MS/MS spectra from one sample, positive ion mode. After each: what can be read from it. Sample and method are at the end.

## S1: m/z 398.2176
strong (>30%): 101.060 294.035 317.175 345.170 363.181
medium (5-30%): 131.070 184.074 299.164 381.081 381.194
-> Ion C20H32NO7+, likely [M+NH4]+ of C20H28O7; structure open. Retention 6.5 min.
Fragment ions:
m/z 363.181 C20H27O6+ (H2O + NH3 lost)
m/z 345.170 C20H25O5+ (2 H2O + NH3 lost)
m/z 317.175 C19H25O4+ (CH7NO3 lost)
m/z 299.164 C19H23O3+ (CH9NO4 lost)
m/z 184.074 C9H12O4+•
m/z 131.070 C6H11O3+
m/z 101.060 C5H9O2+

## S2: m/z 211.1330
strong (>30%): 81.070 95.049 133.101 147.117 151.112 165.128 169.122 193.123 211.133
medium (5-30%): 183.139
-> Ion formula C12H19O3+; adduct and structure open. Retention 6.6 min.
Fragment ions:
m/z 211.133 precursor
m/z 193.123 C12H17O2+ (H2O lost)
m/z 183.139 C11H19O2+ (CO lost)
m/z 169.122 C10H17O2+ (C2H2O lost)
m/z 165.128 C11H17O+ (CH2O2 lost)
m/z 151.112 C10H15O+ (C2H4O2 lost)
m/z 147.117 C11H15+ (CH2O2 + H2O lost)
m/z 133.101 C10H13+ (C2H6O3 lost)
m/z 95.049 C6H7O+
m/z 81.070 C6H9+

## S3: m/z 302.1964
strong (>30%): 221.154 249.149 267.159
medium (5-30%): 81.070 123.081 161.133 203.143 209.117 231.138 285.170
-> Ion C15H28NO5+, likely [M+NH4]+ of C15H24O5; structure open. Retention 6.5 min.
Fragment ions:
m/z 285.170 C15H25O5+ (NH3 lost)
m/z 267.159 C15H23O4+ (H2O + NH3 lost)
m/z 249.149 C15H21O3+ (2 H2O + NH3 lost)
m/z 231.138 C15H19O2+ (H9NO3 lost)
m/z 221.154 C14H21O2+ (CH7NO3 lost)
m/z 209.117 C12H17O3+ (C3H11NO2 lost)
m/z 203.143 C14H19O+ (CH9NO4 lost)
m/z 161.133 C12H17+
m/z 123.081 C8H11O+
m/z 81.070 C6H9+

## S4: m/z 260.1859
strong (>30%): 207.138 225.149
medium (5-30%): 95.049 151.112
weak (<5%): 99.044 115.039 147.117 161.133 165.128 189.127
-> Ion C13H26NO4+, likely [M+NH4]+ of C13H22O4; structure open. Retention 6.5 min.
Structure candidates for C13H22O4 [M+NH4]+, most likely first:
CC(=O)CCCCCCC(=O)CCCC(=O)O (in silico) 0.06
CC(=O)CCC(=O)CCCCCCCC(=O)O (in silico) 0.04
something else 0.90
Fragment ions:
m/z 225.149 C13H21O3+ (H2O + NH3 lost)
m/z 207.138 C13H19O2+ (2 H2O + NH3 lost)
m/z 189.127 C13H17O+ (H9NO3 lost)
m/z 165.128 C11H17O+ (C2H9NO3 lost)
m/z 161.133 C12H17+ (CH9NO4 lost)
m/z 151.112 C10H15O+
m/z 115.039 C5H7O3+
m/z 99.044 C5H7O2+
m/z 95.049 C6H7O+

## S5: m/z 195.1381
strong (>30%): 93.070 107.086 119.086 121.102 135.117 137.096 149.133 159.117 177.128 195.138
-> Ion formula C12H19O2+; adduct and structure open. Retention 6.5 min.
Fragment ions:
m/z 195.138 precursor
m/z 177.128 C12H17O+ (H2O lost)
m/z 159.117 C12H15+ (2 H2O lost)
m/z 149.133 C11H17+ (CH2O2 lost)
m/z 137.096 C9H13O+ (C3H6O lost)
m/z 135.117 C10H15+ (C2H4O2 lost)
m/z 121.102 C9H13+ (C3H6O2 lost)
m/z 119.086 C9H11+ (C3H8O2 lost)
m/z 107.086 C8H11+ (C4H8O2 lost)
m/z 93.070 C7H9+

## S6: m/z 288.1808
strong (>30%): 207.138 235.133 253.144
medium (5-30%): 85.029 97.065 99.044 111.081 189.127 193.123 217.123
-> Ion formula C14H26NO5+; adduct and structure open. Retention 6.5 min.
Fragment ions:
m/z 253.144 C14H21O4+ (H2O + NH3 lost)
m/z 235.133 C14H19O3+ (2 H2O + NH3 lost)
m/z 217.123 C14H17O2+ (H9NO3 lost)
m/z 207.138 C13H19O2+ (CH7NO3 lost)
m/z 193.123 C12H17O2+ (C2H9NO3 lost)
m/z 189.127 C13H17O+ (CH9NO4 lost)
m/z 111.081 C7H11O+
m/z 99.044 C5H7O2+
m/z 97.065 C6H9O+
m/z 85.029 C4H5O2+

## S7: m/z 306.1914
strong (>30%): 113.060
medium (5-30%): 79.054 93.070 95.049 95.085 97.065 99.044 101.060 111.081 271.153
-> Ion C14H28NO6+, likely [M+NH4]+ of C14H24O6; structure open. Retention 6.5 min.
Fragment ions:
m/z 113.060 C6H9O2+
m/z 111.081 C7H11O+
m/z 101.060 C5H9O2+
m/z 99.044 C5H7O2+
m/z 97.065 C6H9O+
m/z 95.085 C7H11+
m/z 95.049 C6H7O+
m/z 93.070 C7H9+
m/z 79.054 C6H7+

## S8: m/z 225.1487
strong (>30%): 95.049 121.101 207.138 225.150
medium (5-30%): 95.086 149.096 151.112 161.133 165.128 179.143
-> Ion formula C13H21O3+; adduct and structure open. May be an in-source fragment of S4. Retention 6.5 min.
Fragment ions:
m/z 225.150 precursor
m/z 207.138 C13H19O2+ (H2O lost)
m/z 179.143 C12H19O+ (CH2O2 lost)
m/z 165.128 C11H17O+ (C2H4O2 lost)
m/z 161.133 C12H17+ (CH2O2 + H2O lost)
m/z 151.112 C10H15O+ (C3H6O2 lost)
m/z 149.096 C10H13O+ (C3H8O2 lost)
m/z 121.101 C9H13+
m/z 95.086 C7H11+
m/z 95.049 C6H7O+

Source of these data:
Source given for the study: environmental samples
MS platform: Q Exactive
Setting: pier surface seawater
Extract: solid phase extraction (PPL)
Material: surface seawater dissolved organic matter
Dataset: DOM Inter-Lab LC-MS/MS study - SIO DOM sample
